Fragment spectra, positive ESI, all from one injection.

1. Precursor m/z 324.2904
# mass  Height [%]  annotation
324.2898  100  C20H38NO2+ precursor
307.2634  13  C20H35O2+ (NH3 lost)
265.2512  12  C18H33O+ (C2H5NO lost)
306.2799  10  C20H36NO+ (H2O lost)
283.2639  9  C18H35O2+ (C2H3N lost)
245.2255  9  C18H29+ (C2H9NO2 lost)
263.2370  6  C18H31O+ (C2H7NO lost)
109.1003  6  C8H13+
133.1004  4  C10H13+ (C10H25NO2 lost)
181.1562  4
Ion formula C20H38NO2+; adduct and structure open. Confidence 1.00. Retention 8.1 min.

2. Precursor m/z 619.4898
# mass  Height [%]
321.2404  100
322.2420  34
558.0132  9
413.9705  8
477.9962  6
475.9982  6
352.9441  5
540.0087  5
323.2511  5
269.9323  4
Ion formula C36H68NaO6+; adduct and structure open. Confidence 0.90. Retention 8.4 min.

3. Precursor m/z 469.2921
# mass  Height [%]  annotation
155.0100  100  C3H8O5P+
229.0468  49  C6H14O7P+
98.9839  31  H4O4P+
173.0216  22  C3H10O6P+
469.2938  15  C22H46O8P+ precursor
395.2568  10  C19H40O6P+ (C3H6O2 lost)
133.1015  8  C10H13+
205.1551  7
297.2832  6
187.0393  5
[M+H]+ of LPG O-16:1, C22H45O8P. Confidence 0.92. Retention 7.4 min.

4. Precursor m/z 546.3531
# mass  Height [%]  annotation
546.3525  100  C26H54NNaO7P+ precursor
487.2786  33  C23H45NaO7P+ (C3H9N lost)
104.1068  16  C5H14NO+
146.9830  15
341.3077  14  C24H39N+•
488.2825  12
342.3059  6
543.3423  5
Lipid LPC 18:0 (C26H54NO7P, [M+Na]+), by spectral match. (lysophosphatidylcholine). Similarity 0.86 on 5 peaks. Retention 8.0 min.

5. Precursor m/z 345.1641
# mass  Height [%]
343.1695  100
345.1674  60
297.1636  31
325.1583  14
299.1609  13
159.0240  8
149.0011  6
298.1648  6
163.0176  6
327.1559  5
No confident match or formula. Retention 9.5 min.

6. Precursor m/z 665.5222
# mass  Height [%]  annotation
524.5011  100  C33H66NO3+ (C2H8NO4P lost)
525.5065  47
665.5224  23  C35H74N2O7P+ precursor
312.2891  20  C19H38NO2+
506.4903  15  C33H64NO2+ (C2H10NO5P lost)
507.4989  10
294.2799  8  C19H36NO+
663.4868  7
298.2766  6
123.1145  6
Ion C35H74N2O7P+, likely [M+H]+ of C35H73N2O7P; structure open. Likely class: Organic phosphoric acids and derivatives. Confidence 0.97. Retention 10.5 min.

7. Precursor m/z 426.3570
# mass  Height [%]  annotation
426.3573  100  C25H48NO4+ precursor
144.1018  4  C7H14NO2+
367.2825  4  C22H39O4+ (C3H9N lost)
265.2460  2
Ion formula C25H48NO4+; adduct and structure open. Likely class: Fatty Acyls. Confidence 0.99. Retention 7.8 min.

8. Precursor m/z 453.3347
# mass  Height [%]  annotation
453.3346  100  C28H46NaO3+ precursor
187.0370  55  C9H8NaO3+
140.1445  4
Ion formula C28H46NaO3+; adduct and structure open. This ion alone may not settle the call. Confidence 0.94. Retention 12.5 min.

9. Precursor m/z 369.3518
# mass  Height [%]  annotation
369.3522  100  C27H45+ precursor
161.1330  20  C12H17+
147.1166  18  C11H15+
135.1176  9  C10H15+
175.1501  9
109.1013  9  C8H13+
215.1807  8
119.0855  7  C9H11+
259.2449  7
229.1948  6  C17H25+ (C10H20 lost)
Ion formula C27H45+; adduct and structure open. Likely class: Steroids and steroid derivatives. Confidence 1.00. Retention 13.1 min.

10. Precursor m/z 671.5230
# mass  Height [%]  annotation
279.2319  100  C18H31O2+
357.2787  86  C24H37O2+
358.2824  23
280.2332  17
261.2205  11  C18H29O+
109.1004  9
149.1300  9
339.2678  8  C24H35O+
261.1867  8
135.1171  7
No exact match. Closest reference: *OC1CCC2(C)C(C1)CC(O)C1C2CC(O)C2(C)C(C(C)CCC(=O)O)CCC12 with * = one 18:3 acyl chain ([M+H]+ 669.5089), shifted by +2.0157 (+H2). Likely C42H70O6, observed as [M+H]+. The scaffold is a hypothesis. Retention 11.3 min.

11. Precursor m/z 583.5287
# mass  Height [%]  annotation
283.2643  100  C18H35O2+
265.2532  48  C18H33O+
284.2655  26
247.2416  15  C18H31+
301.2141  12
135.1160  11  C10H15+
163.1482  10  C12H19+
529.4965  10  C36H65O2+ (3 H2O lost)
109.1016  8  C8H13+
149.1339  8
Ion formula C36H71O5+; adduct and structure open. Likely class: Fatty Acyls. Confidence 0.99. Retention 13.1 min.

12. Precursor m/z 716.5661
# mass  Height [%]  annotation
554.5123  100  C34H68NO4+ (C6H10O5 lost)
282.2778  35  C18H36NO+
555.5168  33
536.5037  29  C34H66NO3+ (C6H12O6 lost)
264.2692  24  C18H34N+
556.5232  11
518.4891  10
537.5007  9  C38H65O+ (C2H13NO8 lost)
247.2399  8
306.2742  8
[M+H-H2O]+ of HexCer 34:0;O4, C40H79NO10. Confidence 0.93. Retention 11.8 min.

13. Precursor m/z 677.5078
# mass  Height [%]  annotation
677.5087  100  C37H70N2NaO7+ precursor
435.2832  15  C22H40N2NaO5+
590.4727  13  C34H65NNaO5+ (C3H5NO2 lost)
128.0321  11  C3H7NNaO3+
591.4747  6
417.2767  5
659.5054  5
436.2889  5
348.2544  5  C21H34NO3+
660.4996  4
Ion C37H70N2NaO7+, likely [M+Na]+ of C37H70N2O7; structure open. Likely class: Carboxylic acids and derivatives. Confidence 0.98. Retention 12.7 min.
Ranked candidates for C37H70N2O7 [M+Na]+: CC(C)CCCCCCCCCCCC(=O)OC(CCCCCCCCCCCC(C)C)CC(=O)NCC(=O)NC(CO)C(=O)O: 0.48; NAGlySer 15:0/17:0, CCCCCCCCCCCCCCC(=O)OC(CCCCCCCC)CCCCCCCC(=O)NCC(=O)NC(CO)C(=O)O: 0.07; CCCC(C)CCCCCCCCCC(CC(=O)NCC(=O)NC(CO)C(=O)O)OC(=O)CCCCCCCCCCCC(C)C: 0.05; not listed: 0.40

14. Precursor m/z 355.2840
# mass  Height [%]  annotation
263.2372  100  C18H31O+ (C3H8O3 lost)
337.2735  66  C21H37O3+ (H2O lost)
245.2265  61  C18H29+ (C3H10O4 lost)
264.2417  18
338.2766  15
175.1476  13  C13H19+ (C8H20O4 lost)
109.1016  13  C8H13+
149.1307  13
161.1314  12
163.1480  12  C12H19+ (C9H20O4 lost)
Ion formula C21H39O4+; adduct and structure open. Likely class: Fatty Acyls. Confidence 1.00. Retention 8.6 min.

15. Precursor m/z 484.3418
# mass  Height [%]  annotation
448.3202  100  C30H42NO2+ (2 H2O lost)
449.3221  35
339.2691  32  C24H35O+ (C6H11NO3 lost)
466.3304  21  C30H44NO3+ (H2O lost)
110.0596  14  C6H8NO+
192.1019  12  C11H14NO2+
467.3350  11
321.2566  8  C24H33+ (C6H13NO4 lost)
147.1180  8
135.1165  7  C10H15+
Ion C30H46NO4+, likely [M+H]+ of C30H45NO4; structure open. Likely class: Steroids and steroid derivatives. Confidence 0.96. Retention 7.3 min.
Ranked candidates for C30H45NO4 [M+H]+: CC(CCC(=O)Nc1ccccc1O)C1CCC2C3CCC4CC(O)CCC4(C)C3CC(O)C12C (in silico): 0.10; not listed: 0.90

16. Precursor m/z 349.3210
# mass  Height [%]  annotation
349.3210  100  C22H41N2O+ precursor
139.0866  45  C7H11N2O+
331.3098  22  C22H39N2+ (H2O lost)
140.0895  9
149.1068  7  C9H13N2+
123.0888  6
332.3108  5
152.0941  5  C8H12N2O+•
121.0763  4  C7H9N2+
136.1028  4
Formula only (level 4): C22H40N2O, [M+H]+. Retention 10.8 min.

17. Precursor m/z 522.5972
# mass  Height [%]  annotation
522.5974  100  C36H76N+ precursor
270.3139  5  C18H40N+
520.5778  1
271.3212  1
Ion formula C36H76N+; adduct and structure open. Likely class: Organonitrogen compounds. Confidence 0.96. Retention 12.7 min.

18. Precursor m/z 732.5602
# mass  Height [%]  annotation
570.5071  100  C34H68NO5+ (C6H10O5 lost)
571.5142  39
280.2640  25  C18H34NO+
552.4979  23  C34H66NO4+ (C6H12O6 lost)
262.2529  22  C18H32N+
553.4990  13  C38H65O2+ (C2H13NO8 lost)
298.2721  11
572.5120  10
161.1313  10
730.5045  10
Ion C40H78NO10+, likely [M+H]+ of C40H77NO10; structure open. Likely class: Sphingolipids. Confidence 0.96. Retention 10.9 min.

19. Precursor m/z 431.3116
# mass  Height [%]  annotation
326.2686  100  C19H36NO3+ (C3H7NO3 lost)
413.2983  58
163.0689  22
251.2351  19
298.2728  18  C18H36NO2+ (C4H7NO4 lost)
414.3076  18
145.0609  17  C5H9N2O3+
327.2743  14
106.0490  11  C3H8NO3+
395.2920  10  C22H39N2O4+ (2 H2O lost)
Ion C22H43N2O6+, likely [M+H]+ of C22H42N2O6; structure open. Likely class: Carboxylic acids and derivatives. Confidence 0.98. Retention 7.1 min.
Ranked candidates for C22H42N2O6 [M+H]+: N-3-hydroxy-13-methyl-hexadecanoyl glycyl-serine, CC(C)CCCCCCCCCCCC(O)CC(=O)NCC(=O)NC(CO)C(=O)O: 0.46; CCCCCCCCCCCCCCC(O)CC(=O)NCC(=O)NC(CO)C(=O)O (in silico): 0.04; not listed: 0.50

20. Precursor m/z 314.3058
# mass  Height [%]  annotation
314.3061  100  C19H40NO2+ precursor
284.2951  11  C18H38NO+ (CH2O lost)
296.2945  9  C19H38NO+ (H2O lost)
268.3021  3
269.3080  2
297.2944  2
285.3003  2
266.2823  1
149.0592  1
Level 3: C19H39NO2 | [M+H]+ | SPB 19:1;O2 or isomer. Only the carbons, unsaturation and extra oxygens of the chain are known. (sphingoid base). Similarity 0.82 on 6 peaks. Retention 7.2 min.

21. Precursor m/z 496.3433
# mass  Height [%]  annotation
496.3422  100  C24H51NO7P+ precursor
184.0749  96  C12H10NO+
104.1075  30  C5H14NO+
125.0004  17  C2H6O4P+
185.0775  6
478.3288  5  C24H49NO6P+ (H2O lost)
313.2729  5  C19H37O3+ (C5H14NO4P lost)
166.0628  3  C5H13NO3P+
105.1109  2
479.3310  2
Lipid LPC 16:0 (C24H50NO7P, [M+H]+), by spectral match. Belongs to lysophosphatidylcholine. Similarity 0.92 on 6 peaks. Retention 6.9 min.

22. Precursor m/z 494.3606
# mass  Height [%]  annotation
494.3602  100  C25H53NO6P+ precursor
322.3468  73  C22H44N+ (C3H9O6P lost)
340.3575  19  C22H46NO+ (C3H7O5P lost)
476.3468  11
323.3501  11
112.1108  6
341.3617  6
477.3510  4
217.0330  4
451.3194  4
C25H52NO6P, seen as [M+H]+: LPE O-20:1. Double-bond position and branching are not determined. Compound class: ether lysophosphatidylethanolamine. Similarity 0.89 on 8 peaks. Retention 9.1 min.

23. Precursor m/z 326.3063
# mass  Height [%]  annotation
326.3056  100  C20H40NO2+ precursor
309.2788  13  C20H37O2+ (NH3 lost)
308.2950  7  C20H38NO+ (H2O lost)
135.1206  4
265.2554  4
310.2833  3
247.2451  3
119.0861  2  C9H11+
161.1315  2  C12H17+ (C8H23NO2 lost)
109.1010  2  C8H13+
[M+H]+ of NAE 18:1, C20H39NO2. Confidence 0.94. Retention 8.8 min.

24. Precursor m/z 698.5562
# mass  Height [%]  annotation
262.2532  100  C18H32N+
680.5445  32  C40H74NO7+ (H2O lost)
518.4926  26  C34H64NO2+ (C6H12O6 lost)
263.2566  18
280.2631  16  C18H34NO+
681.5486  15
519.4974  9
250.2536  8  C17H32N+
256.2643  4  C16H34NO+
682.5471  4
Ion C40H76NO8+, likely [M+H]+ of C40H75NO8; structure open. Likely class: Sphingolipids. Confidence 0.98. Retention 11.8 min.

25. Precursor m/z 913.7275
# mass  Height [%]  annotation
439.3578  100  C30H47O2+
191.1792  68  C14H23+
411.3626  53  C29H47O+
457.3672  30  C30H49O3+
440.3604  25
203.1798  23  C15H23+
249.1855  21  C16H25O2+
412.3643  19
163.1484  14  C12H19+
458.3722  13
Ion formula C60H97O6+; adduct and structure open. Confidence 0.96. Retention 9.1 min.

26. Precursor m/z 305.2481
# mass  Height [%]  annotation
305.2473  100  C20H33O2+ precursor
287.2372  25  C20H31O+ (H2O lost)
121.1011  22  C9H13+ (C11H20O2 lost)
221.1531  21  C14H21O2+ (C6H12 lost)
105.0709  15  C8H9+
133.1013  13  C10H13+ (C10H20O2 lost)
119.0870  13
235.1673  12
193.1223  11  C12H17O2+ (C8H16 lost)
175.1115  10  C12H15O+ (C8H18O lost)
Ion formula C20H33O2+; adduct and structure open. Confidence 1.00. Retention 9.4 min.

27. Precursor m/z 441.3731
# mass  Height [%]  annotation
423.3622  100  C30H47O+ (H2O lost)
441.3722  96  C30H49O2+ precursor
163.1485  42  C12H19+
203.1802  40  C15H23+
175.1478  34  C13H19+
159.1164  32  C12H15+
119.0855  31  C9H11+
135.1170  31  C10H15+
229.1944  30  C17H25+
147.1165  30  C11H15+
C30H48O2, [M+H]+: Soyaspongenol C or an isomer (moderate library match). CC1(C)C=CC2(C)CCC3(C)C(=CCC4C5(C)CCC(O)C(C)(CO)C5CCC43C)C2C1. Compound class: Lipids and lipid-like molecules / Prenol lipids. Retention 8.2 min.

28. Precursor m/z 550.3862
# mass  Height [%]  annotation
550.3870  100  C28H57NO7P+ precursor
184.0737  93  C5H15NO4P+
104.1076  27  C5H14NO+
124.9984  9
185.0776  5
532.3774  5  C28H55NO6P+ (H2O lost)
258.1095  3
131.0835  3
367.3224  3
533.3806  3
Fragments are those of a lysophosphatidylcholine. Mass fits LPC 20:1, C28H56NO7P, as [M+H]+. Retention 8.1 min.

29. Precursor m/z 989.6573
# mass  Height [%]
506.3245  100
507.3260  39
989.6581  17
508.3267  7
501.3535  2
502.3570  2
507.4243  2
Ion C60H90N2NaO8+, likely [2M+Na]+ of C30H45NO4; structure open. Likely class: Steroids and steroid derivatives. This ion alone may not settle the call. Confidence 0.90. Retention 7.3 min.

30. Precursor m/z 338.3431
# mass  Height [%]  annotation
338.3434  100  C22H44NO+ precursor
321.3159  26  C22H41O+ (NH3 lost)
303.3044  11  C22H39+ (H2O + NH3 lost)
322.3184  4
163.1481  3  C12H19+ (C10H25NO lost)
135.1157  3
149.1320  3  C11H17+ (C11H27NO lost)
121.1004  3  C9H13+
107.0863  2  C8H11+
304.3080  2
Ion formula C22H44NO+; adduct and structure open. Likely class: Fatty Acyls. Confidence 1.00. Retention 11.2 min.

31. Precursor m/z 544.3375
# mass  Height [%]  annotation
544.3372  100  C26H52NNaO7P+ precursor
104.1065  34  C5H14NO+
485.2611  28  C23H43NaO7P+ (C3H9N lost)
339.2874  14
146.9821  13  C2H5NaO4P+
486.2671  13
541.8276  8
542.3263  5
541.3245  4
340.2841  3
Ion C26H52NNaO7P+, likely [M+Na]+ of C26H52NO7P; structure open. Likely class: Glycerophospholipids. Confidence 0.96. Retention 7.2 min.

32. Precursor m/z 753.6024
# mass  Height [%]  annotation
359.2947  100  C24H39O2+
360.2971  27
341.2832  12  C24H37O+
149.1326  8  C11H17+
163.1482  7  C12H19+
263.1998  6  C17H27O2+
361.2999  6
323.2737  5  C24H35+
249.1857  5  C16H25O2+
195.1370  5  C12H19O2+
Ion formula C48H81O6+; adduct and structure open. Likely class: Steroids and steroid derivatives. Confidence 1.00. Retention 7.8 min.

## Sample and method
Species: Homo sapiens
Instrument: maXis
Study design: Fecal samples from people with cystic fibrosis were profiled by LC-MS for GNPS analysis.
Material: feces
Clinical group: cystic fibrosis
Study: CF Fecal study
Tags: cystic fibrosis, fecal
